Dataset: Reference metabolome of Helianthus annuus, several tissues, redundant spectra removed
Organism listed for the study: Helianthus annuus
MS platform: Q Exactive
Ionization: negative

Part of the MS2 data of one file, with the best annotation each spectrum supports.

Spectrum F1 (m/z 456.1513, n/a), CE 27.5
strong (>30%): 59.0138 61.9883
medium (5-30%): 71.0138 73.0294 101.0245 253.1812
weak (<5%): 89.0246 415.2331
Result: Precursor ion composition C20H26NO11-; no structure assigned.
Annotated peaks: 101.0245 C4H5O3-; 73.0294 C3H5O2-; 71.0138 C3H3O2-; 59.0138 C2H3O2-

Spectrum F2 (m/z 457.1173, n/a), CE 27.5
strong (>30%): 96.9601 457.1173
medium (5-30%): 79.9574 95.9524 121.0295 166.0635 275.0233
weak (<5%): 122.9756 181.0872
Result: C20H25O10S-; most likely C20H26O10S as [M-H]-. No structure assigned.
Chance of each structure for C20H26O10S [M-H]-: COc1cc(C(O)C(COS(=O)(=O)O)Oc2ccc(CCCO)cc2OC)ccc1O (in silico): 12%; COc1cc(C(OS(=O)(=O)O)C(CO)Oc2ccc(CCCO)cc2OC)ccc1O (in silico): 3%; none of these: 85%
Annotated peaks: 457.1173 C20H25O10S- precursor; 275.0233 C10H11O7S- (loss of C10H14O3); 181.0872 C10H13O3-; 166.0635 C9H10O3-•; 122.9756 C2H3O4S-; 121.0295 C7H5O2-; 96.9601 HO4S-

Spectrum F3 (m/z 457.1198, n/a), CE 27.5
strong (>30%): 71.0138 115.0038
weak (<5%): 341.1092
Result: C16H25O15-; most likely C16H26O15 as [M-H]-. No structure assigned.
Chance of each structure for C16H26O15 [M-H]-: O=C(O)CC(O)C(=O)OCC1OC(OC2(CO)OC(CO)C(O)C2O)C(O)C(O)C1O (in silico): 7%; O=C(O)CC(OCC1OC(OC2(CO)OC(CO)C(O)C2O)C(O)C(O)C1O)C(=O)O (in silico): 6%; O=C(O)CC(O)C(=O)OCC1(OC2OC(CO)C(O)C(O)C2O)OC(CO)C(O)C1O: 6%; none of these: 81%
Annotated peaks: 115.0038 C4H3O4-; 71.0138 C3H3O2-

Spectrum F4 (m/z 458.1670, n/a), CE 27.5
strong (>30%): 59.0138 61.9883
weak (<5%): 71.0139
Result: Precursor ion composition C20H28NO11-; no structure assigned.
Annotated peaks: 59.0138 C2H3O2-

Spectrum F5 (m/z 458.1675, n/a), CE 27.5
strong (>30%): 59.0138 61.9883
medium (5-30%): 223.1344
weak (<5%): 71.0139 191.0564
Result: Level 4: C20H28NO11-.
Annotated peaks: 223.1344 C13H19O3-; 191.0564 C7H11O6-; 59.0138 C2H3O2-

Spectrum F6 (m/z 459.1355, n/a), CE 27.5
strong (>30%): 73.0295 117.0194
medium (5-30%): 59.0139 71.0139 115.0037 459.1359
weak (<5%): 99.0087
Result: Ion formula probably C16H27O15-.
Annotated peaks: 459.1359 C16H27O15- precursor; 117.0194 C4H5O4-; 115.0037 C4H3O4-; 99.0087 C4H3O3-; 73.0295 C3H5O2-; 71.0139 C3H3O2-; 59.0139 C2H3O2-

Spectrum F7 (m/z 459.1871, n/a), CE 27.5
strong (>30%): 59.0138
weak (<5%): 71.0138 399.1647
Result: Composition C21H31O11-; not identified further.
Annotated peaks: 59.0138 C2H3O2-

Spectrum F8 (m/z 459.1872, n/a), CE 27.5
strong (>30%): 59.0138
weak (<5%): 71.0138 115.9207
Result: Composition C21H31O11-; not identified further.
Annotated peaks: 59.0138 C2H3O2-

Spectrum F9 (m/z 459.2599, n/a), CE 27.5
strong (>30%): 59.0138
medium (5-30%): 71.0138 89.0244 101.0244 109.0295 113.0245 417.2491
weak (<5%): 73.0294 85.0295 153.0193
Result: Composition C23H39O9-; not identified further.
Annotated peaks: 153.0193 C7H5O4-; 113.0245 C5H5O3-; 109.0295 C6H5O2-; 101.0244 C4H5O3-; 89.0244 C3H5O3-; 85.0295 C4H5O2-; 73.0294 C3H5O2-; 71.0138 C3H3O2-; 59.0138 C2H3O2-

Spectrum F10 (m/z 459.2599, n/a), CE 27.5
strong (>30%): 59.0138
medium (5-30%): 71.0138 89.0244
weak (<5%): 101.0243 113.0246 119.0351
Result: Composition C23H39O9-; not identified further.
Annotated peaks: 119.0351 C4H7O4-; 101.0243 C4H5O3-; 89.0244 C3H5O3-; 71.0138 C3H3O2-; 59.0138 C2H3O2-

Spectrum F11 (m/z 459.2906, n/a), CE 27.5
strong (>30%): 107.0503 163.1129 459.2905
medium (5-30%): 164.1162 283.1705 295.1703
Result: C31H39O3-; most likely C31H40O3 as [M-H]-. No structure assigned.
Chance of each structure for C31H40O3 [M-H]-: Cc1cc(Cc2cc(C)cc(C(C)(C)C)c2O)c(O)c(Cc2cc(C)cc(C(C)(C)C)c2O)c1: 48%; CCCCc1cc(C)cc(Cc2cc(C)cc(Cc3cc(C)cc(CCCC)c3O)c2O)c1O: 5%; none of these: 47%
Annotated peaks: 459.2905 C31H39O3- precursor; 283.1705 C19H23O2- (loss of C12H16O); 163.1129 C11H15O-; 107.0503 C7H7O-

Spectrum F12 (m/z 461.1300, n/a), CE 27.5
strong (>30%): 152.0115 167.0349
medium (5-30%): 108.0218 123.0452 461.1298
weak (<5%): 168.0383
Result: C19H25O13-; most likely C19H26O13 as [M-H]-. No structure assigned. Class: Tannins.
Chance of each structure for C19H26O13 [M-H]-: COc1cc(C(=O)OC2OC(CO)C(O)C(O)C2OC2OCC(O)(CO)C2O)ccc1O: 9%; COc1cc(C(=O)O)ccc1OC1OC(CO)C(O)C(O)C1OC1OCC(O)(CO)C1O (in silico): 6%; none of these: 85%
Annotated peaks: 461.1298 C19H25O13- precursor; 167.0349 C8H7O4-; 152.0115 C7H4O4-•; 123.0452 C7H7O2-; 108.0218 C6H4O2-•

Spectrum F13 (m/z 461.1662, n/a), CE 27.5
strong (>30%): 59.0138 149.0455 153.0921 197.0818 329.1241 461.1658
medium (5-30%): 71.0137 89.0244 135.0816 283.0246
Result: C20H29O12-; most likely C20H30O12 as [M-H]-. No structure assigned. Class: Prenol lipids.
Annotated peaks: 461.1658 C20H29O12- precursor; 197.0818 C10H13O4-; 153.0921 C9H13O2-; 149.0455 C5H9O5-; 135.0816 C9H11O-; 89.0244 C3H5O3-; 71.0137 C3H3O2-; 59.0138 C2H3O2-

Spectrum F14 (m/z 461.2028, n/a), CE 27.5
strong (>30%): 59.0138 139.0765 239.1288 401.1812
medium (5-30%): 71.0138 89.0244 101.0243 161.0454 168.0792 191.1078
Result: Composition C21H33O11-; not identified further.
Annotated peaks: 239.1288 C13H19O4-; 191.1078 C12H15O2-; 168.0792 C9H12O3-•; 161.0454 C6H9O5-; 139.0765 C8H11O2-; 101.0243 C4H5O3-; 89.0244 C3H5O3-; 71.0138 C3H3O2-; 59.0138 C2H3O2-

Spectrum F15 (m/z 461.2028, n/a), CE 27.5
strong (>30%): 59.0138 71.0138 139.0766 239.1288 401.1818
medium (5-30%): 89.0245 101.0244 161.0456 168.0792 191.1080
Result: Level 3: related to the [M+HCOO]- ion of Spionoside B, CC(C=CC1(O)C2(C)COC1(C)CC(=O)C2)OC1OC(CO)C(O)C(O)C1O, with +CH2 (+14.0157 Da). 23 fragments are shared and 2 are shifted. That gives C20H32O9 ([M+HCOO]-). Most simply one more CH2 (methylated form or homolog), position undetermined.
Annotated peaks: 401.1818 C19H29O9- (loss of C2H4O2); 239.1288 C13H19O4-; 191.1080 C12H15O2-; 168.0792 C9H12O3-•; 161.0456 C6H9O5-; 139.0766 C8H11O2-; 101.0244 C4H5O3-; 89.0245 C3H5O3-; 71.0138 C3H3O2-; 59.0138 C2H3O2-

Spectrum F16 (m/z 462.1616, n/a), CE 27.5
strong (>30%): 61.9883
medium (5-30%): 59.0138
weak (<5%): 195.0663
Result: Precursor ion composition C19H28NO12-; no structure assigned.
Annotated peaks: 59.0138 C2H3O2-

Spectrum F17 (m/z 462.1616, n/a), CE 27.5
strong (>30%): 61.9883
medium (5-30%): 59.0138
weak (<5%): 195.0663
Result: Precursor ion composition C19H28NO12-; no structure assigned.
Annotated peaks: 59.0138 C2H3O2-

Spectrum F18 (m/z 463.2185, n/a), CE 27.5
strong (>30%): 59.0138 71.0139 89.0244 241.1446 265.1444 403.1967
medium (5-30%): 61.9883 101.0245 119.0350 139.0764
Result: Composition C21H35O11-; not identified further.
Annotated peaks: 265.1444 C15H21O4- (loss of C6H14O7); 241.1446 C13H21O4-; 139.0764 C8H11O2-; 119.0350 C4H7O4-; 101.0245 C4H5O3-; 89.0244 C3H5O3-; 71.0139 C3H3O2-; 59.0138 C2H3O2-

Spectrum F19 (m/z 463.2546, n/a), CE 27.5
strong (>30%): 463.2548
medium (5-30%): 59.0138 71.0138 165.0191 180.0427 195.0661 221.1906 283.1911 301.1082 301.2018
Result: Composition C22H39O10-; not identified further.
Annotated peaks: 463.2548 C22H39O10- precursor; 195.0661 C10H11O4-; 180.0427 C9H8O4-•; 165.0191 C8H5O4-; 71.0138 C3H3O2-; 59.0138 C2H3O2-

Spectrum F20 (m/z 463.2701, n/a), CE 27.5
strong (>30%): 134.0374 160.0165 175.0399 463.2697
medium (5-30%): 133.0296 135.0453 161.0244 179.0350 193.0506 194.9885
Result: C26H39O7-; most likely C26H40O7 as [M-H]-. No structure assigned.
Annotated peaks: 463.2697 C26H39O7- precursor; 193.0506 C10H9O4-; 179.0350 C9H7O4-; 175.0399 C10H7O3-; 161.0244 C9H5O3-; 135.0453 C8H7O2-; 134.0374 C8H6O2-•; 133.0296 C8H5O2-

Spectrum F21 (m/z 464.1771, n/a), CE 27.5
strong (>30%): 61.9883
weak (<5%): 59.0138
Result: The ion is best explained as C19H30NO12-.
Annotated peaks: 59.0138 C2H3O2-

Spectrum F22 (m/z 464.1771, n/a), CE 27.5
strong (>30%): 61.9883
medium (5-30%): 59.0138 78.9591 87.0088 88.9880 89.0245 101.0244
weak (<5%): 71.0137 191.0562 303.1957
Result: Level 4: C19H30NO12-.
Annotated peaks: 191.0562 C7H11O6-; 101.0244 C4H5O3-; 89.0245 C3H5O3-; 88.9880 C2HO4-; 87.0088 C3H3O3-; 71.0137 C3H3O2-; 59.0138 C2H3O2-

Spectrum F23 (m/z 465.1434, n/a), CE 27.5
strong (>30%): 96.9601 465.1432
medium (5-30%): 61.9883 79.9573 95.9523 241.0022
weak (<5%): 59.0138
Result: Composition C19H29O11S-; not identified further.
Annotated peaks: 465.1432 C19H29O11S- precursor; 241.0022 C6H9O8S-; 96.9601 HO4S-; 59.0138 C2H3O2-

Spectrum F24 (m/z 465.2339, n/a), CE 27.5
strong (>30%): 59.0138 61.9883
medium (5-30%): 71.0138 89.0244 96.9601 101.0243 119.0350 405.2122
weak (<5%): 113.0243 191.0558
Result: Composition C21H37O11-; not identified further.
Annotated peaks: 191.0558 C7H11O6-; 119.0350 C4H7O4-; 101.0243 C4H5O3-; 89.0244 C3H5O3-; 71.0138 C3H3O2-; 59.0138 C2H3O2-

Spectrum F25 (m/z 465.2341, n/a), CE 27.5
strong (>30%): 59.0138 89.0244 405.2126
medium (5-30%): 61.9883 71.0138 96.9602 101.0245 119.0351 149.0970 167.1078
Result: Composition C21H37O11-; not identified further.
Annotated peaks: 167.1078 C10H15O2-; 149.0970 C10H13O-; 119.0351 C4H7O4-; 101.0245 C4H5O3-; 89.0244 C3H5O3-; 71.0138 C3H3O2-; 59.0138 C2H3O2-

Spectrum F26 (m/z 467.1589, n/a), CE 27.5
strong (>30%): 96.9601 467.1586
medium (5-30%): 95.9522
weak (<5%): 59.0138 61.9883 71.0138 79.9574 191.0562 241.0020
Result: C19H31O11S-; most likely C19H32O11S as [M-H]-. No structure assigned.
Annotated peaks: 467.1586 C19H31O11S- precursor; 191.0562 C7H11O6-; 96.9601 HO4S-; 59.0138 C2H3O2-

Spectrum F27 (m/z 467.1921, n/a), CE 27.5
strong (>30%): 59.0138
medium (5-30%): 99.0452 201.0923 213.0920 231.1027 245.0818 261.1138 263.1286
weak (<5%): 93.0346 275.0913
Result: Composition C23H31O10-; not identified further.
Annotated peaks: 261.1138 C15H17O4-; 245.0818 C14H13O4-; 231.1027 C14H15O3-; 213.0920 C14H13O2-; 201.0923 C13H13O2-; 99.0452 C5H7O2-; 59.0138 C2H3O2-

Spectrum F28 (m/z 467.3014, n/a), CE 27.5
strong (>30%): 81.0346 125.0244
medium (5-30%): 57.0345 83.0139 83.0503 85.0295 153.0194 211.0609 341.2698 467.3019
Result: C26H43O7-; most likely C26H44O7 as [M-H]-. No structure assigned.
Annotated peaks: 467.3019 C26H43O7- precursor; 341.2698 C20H37O4- (loss of C6H6O3); 211.0609 C10H11O5-; 153.0194 C7H5O4-; 125.0244 C6H5O3-; 85.0295 C4H5O2-; 83.0503 C5H7O-; 83.0139 C4H3O2-; 81.0346 C5H5O-; 57.0345 C3H5O-

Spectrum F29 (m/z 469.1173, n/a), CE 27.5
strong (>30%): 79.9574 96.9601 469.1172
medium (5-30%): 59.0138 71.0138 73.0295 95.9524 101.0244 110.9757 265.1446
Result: C21H25O10S-; most likely C21H26O10S as [M-H]-. No structure assigned.
Annotated peaks: 469.1172 C21H25O10S- precursor; 265.1446 C15H21O4-; 110.9757 CH3O4S-; 101.0244 C4H5O3-; 96.9601 HO4S-; 73.0295 C3H5O2-; 71.0138 C3H3O2-; 59.0138 C2H3O2-

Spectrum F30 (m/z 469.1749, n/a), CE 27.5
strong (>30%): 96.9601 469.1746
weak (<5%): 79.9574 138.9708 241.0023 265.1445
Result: C19H33O11S-; most likely C19H34O11S as [M-H]-. No structure assigned.
Chance of each structure for C19H34O11S [M-H]-: CC(C=CC1C(C)C(O)C(O)CC1(C)C)OC1OC(CO)C(OS(=O)(=O)O)C(O)C1O: 10%; none of these: 90%
Annotated peaks: 469.1746 C19H33O11S- precursor; 241.0023 C6H9O8S-; 96.9601 HO4S-
